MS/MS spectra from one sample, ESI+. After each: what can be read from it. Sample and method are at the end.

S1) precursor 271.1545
- 179.1071 (100%) "C11H15O2+ (loss of C3H8O3)"
- 97.0649 (56%) "C6H9O+"
- 113.0599 (30%) "C6H9O2+"
- 99.0442 (30%) "C5H7O2+"
- 57.0341 (30%) "C3H5O+"
- 123.0807 (28%)
- 115.0757 (26%) "C6H11O2+"
- 111.0809 (20%) "C7H11O+"
- 85.0286 (20%) "C4H5O2+"
- 111.0443 (19%) "C6H7O2+"
- 121.1014 (16%) "C9H13+"
- 95.0857 (15%) "C7H11+"
- 101.0598 (14%) "C5H9O2+"
- 137.0961 (13%) "C9H13O+"
- 109.0651 (13%) "C7H9O+"
- 69.0703 (12%) "C5H9+"
- 55.0548 (12%) "C4H7+"
- 167.1075 (11%) "C10H15O2+"
- 109.1017 (10%) "C8H13+"
- 139.1121 (9%) "C9H15O+"
- 195.1021 (8%) "C11H15O3+ (loss of C3H8O2)"
- 107.0859 (8%) "C8H11+"
- 151.1121 (7%) "C10H15O+"
- 135.0811 (7%) "C9H11O+"
- 155.0705 (7%) "C8H11O3+"
- 153.0919 (7%) "C9H13O2+"
- 139.0758 (7%) "C8H11O2+"
- 219.1030 (7%) "C13H15O3+ (loss of CH8O2)"
ID: Ion formula C14H23O5+; adduct and structure open. Eluted at 239 s.

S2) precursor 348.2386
- 169.0863 (100%) "C9H13O3+"
- 97.0649 (73%) "C6H9O+"
- 109.0650 (59%) "C7H9O+"
- 113.0600 (54%) "C6H9O2+"
- 99.0444 (48%) "C5H7O2+"
- 123.0808 (47%)
- 101.0599 (40%) "C5H9O2+"
- 125.0600 (27%) "C7H9O2+"
- 111.0807 (24%) "C7H11O+"
- 115.0756 (24%) "C6H11O2+"
- 121.1015 (23%) "C9H13+"
- 127.0755 (23%) "C7H11O2+"
- 95.0856 (21%) "C7H11+"
- 99.0807 (21%) "C6H11O+"
- 107.0858 (19%) "C8H11+"
- 70.0656 (16%)
- 111.0441 (15%) "C6H7O2+"
- 74.0969 (15%)
- 85.0286 (13%) "C4H5O2+"
- 139.1123 (12%) "C9H15O+"
- 120.0812 (11%)
- 55.0549 (11%) "C4H7+"
- 93.0701 (11%) "C7H9+"
- 139.0758 (11%) "C8H11O2+"
- 59.0497 (10%) "C3H7O+"
- 137.0959 (10%) "C9H13O+"
- 141.0912 (10%) "C8H13O2+"
- 69.0702 (10%) "C5H9+"
ID: Tentative composition C17H34NO6+. Eluted at 198 s.

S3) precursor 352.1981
- 97.0650 (100%) "C6H9O+"
- 101.0600 (61%) "C5H9O2+"
- 131.0709 (38%) "C6H11O3+"
- 123.0807 (36%)
- 70.0656 (32%)
- 99.0442 (27%) "C5H7O2+"
- 95.0856 (27%) "C7H11+"
- 113.0601 (24%) "C6H9O2+"
- 111.0807 (24%) "C7H11O+"
- 115.0757 (21%) "C6H11O2+"
- 59.0497 (18%) "C3H7O+"
- 69.0703 (18%) "C5H9+"
- 86.0966 (16%)
- 55.0548 (16%) "C4H7+"
- 81.0700 (14%) "C6H9+"
- 57.0341 (14%) "C3H5O+"
- 109.0652 (13%) "C7H9O+"
- 95.0493 (12%) "C6H7O+"
- 79.0546 (12%) "C6H7+"
- 149.0599 (11%) "C9H9O2+"
- 169.0859 (11%) "C9H13O3+"
- 73.0653 (11%) "C4H9O+"
- 125.0602 (10%) "C7H9O2+"
- 109.1016 (10%) "C8H13+"
- 83.0495 (10%) "C5H7O+"
- 204.1387 (9%) "C13H18NO+"
- 137.0966 (9%) "C9H13O+"
- 121.1015 (9%) "C9H13+"
ID: Ion formula C15H30NO8+; adduct and structure open. Eluted at 177 s.

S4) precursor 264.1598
- 264.1596 (100%) "C15H22NO3+ precursor"
- 247.1327 (68%) "C15H19O3+ (loss of NH3)"
- 236.1641 (28%)
- 135.0807 (22%) "C9H11O+"
- 205.0870 (14%) "C12H13O3+ (loss of C3H9N)"
- 246.1492 (11%) "C15H20NO2+ (loss of H2O)"
- 169.0857 (9%) "C9H13O3+ (loss of C6H9N)"
- 59.0496 (9%) "C3H7O+"
- 219.1375 (8%)
- 248.1374 (7%)
- 218.1543 (7%) "C14H20NO+ (loss of CH2O2)"
- 123.0802 (7%)
- 127.0762 (7%) "C7H11O2+"
- 97.0650 (6%) "C6H9O+"
- 101.0601 (5%) "C5H9O2+"
- 57.0339 (5%) "C3H5O+"
- 214.2594 (5%)
- 151.0870 (5%)
- 205.1212 (5%)
- 66.8984 (5%)
ID: Ion formula C15H22NO3+; adduct and structure open. Eluted at 224 s.

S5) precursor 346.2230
- 97.0650 (100%) "C6H9O+"
- 113.0601 (84%) "C6H9O2+"
- 99.0442 (43%) "C5H7O2+"
- 169.0860 (41%) "C9H13O3+"
- 123.0809 (32%)
- 109.0652 (24%) "C7H9O+"
- 69.0704 (23%) "C5H9+"
- 101.0601 (23%) "C5H9O2+"
- 115.0756 (23%) "C6H11O2+"
- 111.0809 (20%) "C7H11O+"
- 55.0548 (19%) "C4H7+"
- 95.0857 (16%) "C7H11+"
- 125.0599 (15%) "C7H9O2+"
- 71.0496 (15%) "C4H7O+"
- 127.0756 (12%) "C7H11O2+"
- 57.0341 (11%) "C3H5O+"
- 67.0546 (9%) "C5H7+"
- 79.0546 (8%) "C6H7+"
- 59.0498 (8%) "C3H7O+"
- 81.0700 (8%) "C6H9+"
- 99.0808 (8%) "C6H11O+"
- 153.0917 (8%) "C9H13O2+"
- 103.0393 (7%) "C4H7O3+"
- 141.0910 (7%) "C8H13O2+"
- 121.1013 (7%) "C9H13+"
- 135.0804 (7%) "C9H11O+"
- 137.0960 (7%) "C9H13O+"
- 85.0287 (7%) "C4H5O2+"
ID: Ion formula C17H32NO6+; adduct and structure open. Eluted at 209 s.

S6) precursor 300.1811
- 123.0808 (100%)
- 137.0965 (63%) "C9H13O+"
- 95.0858 (63%) "C7H11+"
- 99.0443 (58%) "C5H7O2+"
- 97.0650 (55%) "C6H9O+"
- 125.0601 (43%) "C7H9O2+"
- 109.1016 (34%) "C8H13+"
- 165.0914 (33%) "C10H13O2+"
- 111.0444 (32%) "C6H7O2+"
- 101.0599 (28%) "C5H9O2+"
- 147.0809 (21%) "C10H11O+"
- 109.0650 (21%) "C7H9O+"
- 179.1066 (18%) "C11H15O2+"
- 119.0859 (18%) "C9H11+"
- 113.0598 (16%) "C6H9O2+"
- 111.0811 (13%) "C7H11O+"
- 115.0758 (13%) "C6H11O2+"
- 81.0703 (13%) "C6H9+"
- 121.1015 (12%) "C9H13+"
- 223.1334 (11%) "C13H19O3+ (loss of C2H7NO2)"
- 237.1493 (9%) "C14H21O3+ (loss of CH5NO2)"
- 177.1280 (9%) "C12H17O+"
- 135.0808 (8%) "C9H11O+"
- 207.1015 (8%) "C12H15O3+ (loss of C3H11NO2)"
- 121.0656 (8%) "C8H9O+"
- 89.0598 (8%) "C4H9O2+"
- 107.9666 (8%)
- 125.0967 (7%) "C8H13O+"
ID: Ion formula C15H26NO5+; adduct and structure open. Eluted at 234 s.

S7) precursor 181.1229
- 123.0808 (100%)
- 121.1015 (15%) "C9H13+ (loss of C2H4O2)"
- 83.0606 (8%)
- 136.1127 (7%)
- 139.0756 (6%) "C8H11O2+ (loss of C3H6)"
- 111.9685 (5%)
- 83.0493 (5%) "C5H7O+ (loss of C6H10O)"
- 122.0968 (4%)
- 97.0652 (4%)
- 163.1122 (4%)
- 95.0859 (4%)
- 93.0702 (3%)
- 124.1124 (3%)
- 162.0918 (3%)
- 135.0811 (3%)
- 139.0864 (3%)
- 135.1168 (3%)
- 107.0858 (3%)
- 139.1120 (3%)
- 86.0602 (3%)
- 163.0757 (3%)
- 164.0703 (3%)
- 109.0650 (3%)
- 124.0846 (2%)
- 123.1173 (2%)
- 145.1021 (2%)
- 123.0442 (2%)
- 125.0712 (2%)
ID: C11H17O2+; most likely C11H16O2 as [M+H]+. No structure assigned. Eluted at 191 s.
Possible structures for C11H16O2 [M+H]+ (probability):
3,4,4-trimethyl-5-(2-oxopropyl)cyclopent-2-en-1-one, CC(=O)CC1C(=O)C=C(C)C1(C)C (7%)
3-methyl-2-(3-oxobutyl)cyclohex-2-en-1-one, CC(=O)CCC1=C(C)CCCC1=O (6%)
other (87%)

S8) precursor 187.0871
- 187.0872 (100%) "C11H11N2O+ precursor"
- 118.0655 (14%) "C8H8N+ (loss of C3H3NO)"
- 91.0544 (7%) "C7H7+ (loss of C4H4N2O)"
- 119.0689 (2%)
- 111.0807 (2%)
- 125.0964 (2%)
- 109.0650 (1%) "C7H9O+ (loss of C4H2N2)"
- 144.0811 (1%) "C10H10N+ (loss of HNCO)"
- 153.0917 (1%)
- 159.0918 (1%) "C10H11N2+ (loss of CO)"
- 123.0811 (1%)
- 83.0859 (1%)
- 92.0579 (1%)
ID: Tentative composition C11H11N2O+. Eluted at 196 s.

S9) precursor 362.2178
- 113.0599 (100%) "C6H9O2+"
- 97.0650 (91%) "C6H9O+"
- 99.0444 (78%) "C5H7O2+"
- 123.0809 (45%)
- 101.0600 (34%) "C5H9O2+"
- 115.0757 (33%) "C6H11O2+"
- 111.0806 (25%) "C7H11O+"
- 137.0963 (19%) "C9H13O+"
- 59.0496 (18%) "C3H7O+"
- 141.0916 (15%) "C8H13O2+"
- 169.0869 (15%) "C9H13O3+"
- 95.0493 (14%) "C6H7O+"
- 69.0702 (13%) "C5H9+"
- 67.0547 (13%) "C5H7+"
- 95.0854 (13%) "C7H11+"
- 57.0340 (12%) "C3H5O+"
- 109.1016 (11%) "C8H13+"
- 73.0650 (11%) "C4H9O+"
- 55.0548 (11%) "C4H7+"
- 74.0967 (11%)
- 109.0652 (10%) "C7H9O+"
- 83.0493 (10%) "C5H7O+"
- 71.0496 (8%) "C4H7O+"
- 127.0757 (8%) "C7H11O2+"
- 133.1019 (8%) "C10H13+"
- 139.0762 (8%) "C8H11O2+"
- 111.0446 (8%) "C6H7O2+"
- 93.0701 (8%) "C7H9+"
ID: Ion formula C17H32NO7+; adduct and structure open. Eluted at 224 s.

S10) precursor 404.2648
- 97.0650 (100%) "C6H9O+"
- 123.0807 (63%)
- 113.0601 (43%) "C6H9O2+"
- 101.0598 (42%) "C5H9O2+"
- 169.0862 (42%) "C9H13O3+"
- 99.0443 (38%) "C5H7O2+"
- 95.0859 (35%) "C7H11+"
- 115.0756 (33%) "C6H11O2+"
- 109.0649 (31%) "C7H9O+"
- 125.0604 (27%) "C7H9O2+"
- 111.0808 (24%) "C7H11O+"
- 59.0497 (21%) "C3H7O+"
- 127.0756 (20%) "C7H11O2+"
- 137.0964 (19%) "C9H13O+"
- 111.0444 (18%) "C6H7O2+"
- 85.0285 (16%) "C4H5O2+"
- 99.0808 (16%) "C6H11O+"
- 107.0856 (15%) "C8H11+"
- 93.0700 (15%) "C7H9+"
- 165.0909 (14%) "C10H13O2+"
- 153.0916 (14%) "C9H13O2+"
- 57.0340 (14%) "C3H5O+"
- 55.0548 (13%) "C4H7+"
- 139.0754 (13%) "C8H11O2+"
- 83.0493 (13%) "C5H7O+"
- 70.0656 (13%)
- 95.0494 (12%) "C6H7O+"
- 86.0967 (12%)
ID: C20H38NO7+; most likely C20H34O7 as [M+NH4]+. No structure assigned. Eluted at 205 s.

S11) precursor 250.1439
- 250.1441 (100%) "C14H20NO3+ precursor"
- 233.1175 (40%) "C14H17O3+ (loss of NH3)"
- 222.1490 (22%) "C13H20NO2+ (loss of CO)"
- 205.1231 (10%) "C13H17O2+ (loss of CH3NO)"
- 232.1334 (9%) "C14H18NO2+ (loss of H2O)"
- 204.1383 (6%) "C13H18NO+ (loss of CH2O2)"
- 177.1279 (5%) "C12H17O+ (loss of C2H3NO2)"
- 96.0807 (5%) "C6H10N+"
- 218.1284 (4%)
- 191.1061 (4%)
- 121.0650 (4%) "C8H9O+"
- 113.0597 (3%) "C6H9O2+"
- 123.0803 (3%)
- 191.0695 (3%)
- 111.0440 (3%) "C6H7O2+"
- 149.0601 (3%) "C9H9O2+"
- 135.0808 (3%) "C9H11O+"
- 93.0702 (3%) "C7H9+"
- 83.0491 (3%) "C5H7O+"
- 167.1074 (3%) "C10H15O2+ (loss of C4H5NO)"
- 243.0706 (3%)
- 121.1012 (3%) "C9H13+"
- 137.0717 (3%)
- 101.0596 (3%) "C5H9O2+"
- 163.1116 (3%) "C11H15O+ (loss of C3H5NO2)"
- 107.0604 (2%)
- 104.0069 (2%)
- 59.0042 (2%)
ID: Ion formula C14H20NO3+; adduct and structure open. Eluted at 203 s.

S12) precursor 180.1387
- 180.1388 (100%) "C11H18NO+ precursor"
- 123.0808 (69%)
- 124.0764 (14%) "C7H10NO+ (loss of C4H8)"
- 138.0920 (14%) "C8H12NO+ (loss of C3H6)"
- 121.1017 (12%) "C9H13+ (loss of C2H5NO)"
- 137.0966 (9%) "C9H13O+ (loss of C2H5N)"
- 110.0604 (5%) "C6H8NO+ (loss of C5H10)"
- 68.0498 (4%) "C4H6N+"
- 94.0288 (4%) "C5H4NO+ (loss of C6H14)"
- 111.9686 (4%)
- 98.0601 (4%) "C5H8NO+ (loss of C6H10)"
- 81.0702 (3%) "C6H9+ (loss of C5H9NO)"
- 95.0857 (3%) "C7H11+ (loss of C4H7NO)"
- 139.0765 (3%)
- 139.0870 (3%)
- 93.0694 (3%) "C7H9+ (loss of C4H9NO)"
- 135.0805 (2%)
- 162.1272 (2%)
- 111.9543 (2%)
- 107.0494 (2%)
- 162.0900 (2%)
- 55.0549 (2%)
- 63.9631 (2%)
ID: Ion formula C11H18NO+; adduct and structure open. Eluted at 228 s.

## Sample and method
Sample origin: Homo sapiens
MS platform: Q Exactive
Method: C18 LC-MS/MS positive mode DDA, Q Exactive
Material: tooth crown (enamel and dentin)
Treatment: peroxymonosulfate bleaching
Dataset: phase 3 300 human teeth samples
